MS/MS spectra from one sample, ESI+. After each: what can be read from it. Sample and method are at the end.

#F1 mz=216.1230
76.040 16.8 C2H6NO2+
81.070 34.3 C6H9+
95.086 13.4 C7H11+
99.080 100.0 C6H11O+
100.084 3.1
123.081 4.6 C8H11O+
141.091 7.3 C8H13O2+
152.107 3.8
157.026 5.8
159.102 5.4 C8H15O3+
198.113 6.1 C10H16NO3+
216.123 15.0 C10H18NO4+ precursor
What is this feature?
C10H18NO4+; most likely C10H17NO4 as [M+H]+. No structure assigned. Likely class: Carboxylic acids and derivatives. Observed at 2.5 min.
Candidates for C10H17NO4 [M+H]+, with the chance of each: CC1CCCC(CC(=O)NCC(=O)O)O1 (in silico) (0.15) | not listed (0.85)

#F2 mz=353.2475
95.085 4.0 C7H11+
107.086 4.3 C8H11+
119.086 13.3 C9H11+
135.958 3.7
145.101 8.3 C11H13+
147.117 12.8 C11H15+
159.117 8.4 C12H15+
169.101 5.9 C13H13+
171.116 3.9 C13H15+
183.118 4.7 C14H15+
197.132 7.7 C15H17+
199.148 15.1 C15H19+
211.148 17.2 C16H19+
225.165 6.0 C17H21+
271.170 4.1 C18H23O2+
295.204 5.0
307.242 5.1 C23H31+
317.226 5.4 C24H29+
325.108 4.0
333.151 4.4
335.236 38.6 C24H31O+
353.248 100.0 C24H33O2+ precursor
What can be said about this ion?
The ion is C24H33O2+. Likely class: Steroids and steroid derivatives. Observed at 5.5 min.

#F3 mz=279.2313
57.070 6.5 C4H9+
60.083 5.7
67.055 72.5 C5H7+
69.070 11.9 C5H9+
80.948 6.0
81.070 78.6 C6H9+
83.086 9.4 C6H11+
84.960 6.8
93.070 7.3 C7H9+
95.086 100.0 C7H11+
109.101 47.7 C8H13+
121.101 9.5 C9H13+
123.117 23.0 C9H15+
135.116 7.7 C10H15+
137.133 8.6 C10H17+
149.012 6.1
149.023 24.6
153.129 6.2
154.050 5.4
173.133 6.7
211.039 5.7
279.232 48.7 C18H31O2+ precursor
What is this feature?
The ion is C18H31O2+. Likely class: Fatty Acyls. Observed at 6.3 min.

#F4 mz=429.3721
55.997 4.5
57.070 7.7 C4H9+
69.070 10.7 C5H9+
71.086 10.0 C5H11+
81.070 22.6 C6H9+
83.086 8.7 C6H11+
95.086 21.1 C7H11+
97.101 6.6 C7H13+
109.101 22.1 C8H13+
121.101 8.3 C9H13+
122.059 4.8
131.086 9.0 C10H11+
135.117 5.6 C10H15+
165.092 23.7 C10H13O2+
175.112 10.2 C12H15O+
237.994 5.0
243.175 6.0 C17H23O+
393.350 7.9 C29H45+
411.363 8.5 C29H47O+
429.373 100.0 C29H49O2+ precursor
Best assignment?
The ion is C29H49O2+. Likely class: Steroids and steroid derivatives. Observed at 6.4 min.

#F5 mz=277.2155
55.055 11.3 C4H7+
67.055 21.6 C5H7+
69.070 13.6 C5H9+
79.054 29.4 C6H7+
81.070 41.4 C6H9+
83.086 9.7 C6H11+
91.054 9.5 C7H7+
93.070 65.1 C7H9+
95.086 31.5 C7H11+
105.070 11.0 C8H9+
107.086 52.4 C8H11+
109.101 14.5 C8H13+
119.085 13.9 C9H11+
121.101 59.7 C9H13+
133.101 19.2 C10H13+
135.117 64.1 C10H15+
147.117 12.4 C11H15+
149.133 38.7 C11H17+
163.148 10.8 C12H19+
255.127 8.1
259.205 9.7 C18H27O+
277.216 100.0 C18H29O2+ precursor
Which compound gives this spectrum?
The ion is C18H29O2+. Likely class: Fatty Acyls. Observed at 6.4 min.

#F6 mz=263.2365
57.070 23.4 C4H9+
67.055 27.1 C5H7+
69.070 19.6 C5H9+
71.086 20.9 C5H11+
81.070 59.3 C6H9+
83.086 8.4 C6H11+
84.960 17.1
91.054 10.4 C7H7+
93.070 23.4 C7H9+
95.086 65.9 C7H11+
105.070 17.7 C8H9+
107.086 30.4 C8H11+
109.101 34.9 C8H13+
119.086 16.4 C9H11+
121.101 20.9 C9H13+
123.117 26.1 C9H15+
133.101 27.7 C10H13+
135.117 8.3 C10H15+
147.117 25.4 C11H15+
161.133 22.8 C12H17+
245.227 62.2 C18H29+
263.237 100.0 C18H31O+ precursor
Annotation?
The ion is C18H31O+. Likely class: Fatty Acyls. Observed at 7.2 min.

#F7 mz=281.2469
55.055 19.6 C4H7+
57.070 93.3 C4H9+
67.055 48.0 C5H7+
69.070 39.6 C5H9+
71.086 91.1 C5H11+
79.054 22.0 C6H7+
81.070 100.0 C6H9+
83.086 36.0 C6H11+
91.054 14.6 C7H7+
93.070 13.1 C7H9+
95.086 53.5 C7H11+
97.101 30.3 C7H13+
107.085 40.3 C8H11+
109.101 28.2 C8H13+
119.086 17.9 C9H11+
121.101 20.8 C9H13+
123.117 37.1 C9H15+
133.101 22.7 C10H13+
141.127 41.4 C9H17O+
245.226 14.8 C18H29+
263.236 14.5 C18H31O+
281.248 16.9 C18H33O2+ precursor
Identity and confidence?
The ion is C18H33O2+. Likely class: Fatty Acyls. Observed at 7.2 min.

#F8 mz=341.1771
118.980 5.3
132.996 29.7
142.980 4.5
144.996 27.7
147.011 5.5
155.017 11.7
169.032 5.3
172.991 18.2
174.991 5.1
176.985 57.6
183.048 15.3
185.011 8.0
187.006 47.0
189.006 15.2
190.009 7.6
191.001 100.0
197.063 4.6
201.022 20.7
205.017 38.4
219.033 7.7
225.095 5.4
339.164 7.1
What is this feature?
Unknown. Observed at 8.4 min.

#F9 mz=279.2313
55.054 5.8 C4H7+
67.055 56.2 C5H7+
68.032 7.4
69.070 17.5 C5H9+
81.070 100.0 C6H9+
82.911 6.8
83.086 9.3 C6H11+
84.905 6.4
84.960 6.3
85.942 6.5
93.070 11.0 C7H9+
95.086 99.6 C7H11+
105.070 7.0 C8H9+
109.101 36.8 C8H13+
121.101 27.0 C9H13+
123.117 28.9 C9H15+
135.117 7.5 C10H15+
147.117 11.7 C11H15+
149.024 37.1
161.132 7.9 C12H17+
256.061 10.5
279.232 40.6 C18H31O2+ precursor
What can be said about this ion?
The ion is C18H31O2+. Likely class: Fatty Acyls. Observed at 8.5 min.

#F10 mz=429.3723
57.027 3.4
69.070 5.9 C5H9+
71.086 6.1 C5H11+
81.070 15.7 C6H9+
83.086 3.8 C6H11+
95.086 14.6 C7H11+
107.086 4.7 C8H11+
109.101 14.1 C8H13+
123.044 6.0 C7H7O2+
135.117 6.6 C10H15+
159.117 5.2 C12H15+
168.850 4.0
175.111 5.4 C12H15O+
240.206 4.1
289.286 4.1
375.057 3.8
411.365 6.5
429.373 100.0 C29H49O2+ precursor
Which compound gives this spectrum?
The ion is C29H49O2+. Likely class: Steroids and steroid derivatives. Observed at 8.6 min.

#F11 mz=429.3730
57.070 11.0 C4H9+
69.071 9.1 C5H9+
71.086 11.4 C5H11+
80.948 10.4
81.070 30.2 C6H9+
93.070 5.6 C7H9+
95.086 24.8 C7H11+
109.102 6.0 C8H13+
113.062 5.1
119.086 6.3 C9H11+
123.117 8.5 C9H15+
133.101 5.6 C10H13+
135.118 6.3 C10H15+
145.102 5.1 C11H13+
149.097 5.6 C10H13O+
159.117 6.9 C12H15+
174.059 4.9
175.112 8.4 C12H15O+
177.127 5.7 C12H17O+
271.204 5.3 C19H27O+
411.363 11.7 C29H47O+
429.374 100.0 C29H49O2+ precursor
What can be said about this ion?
The ion is C29H49O2+. Observed at 11.9 min.

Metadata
Organism: Mus musculus
Instrument: Q Exactive
Method: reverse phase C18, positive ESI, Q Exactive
Extract: methanol-water (1:1)
Project: ABX 3D Mouse Plates 1-16
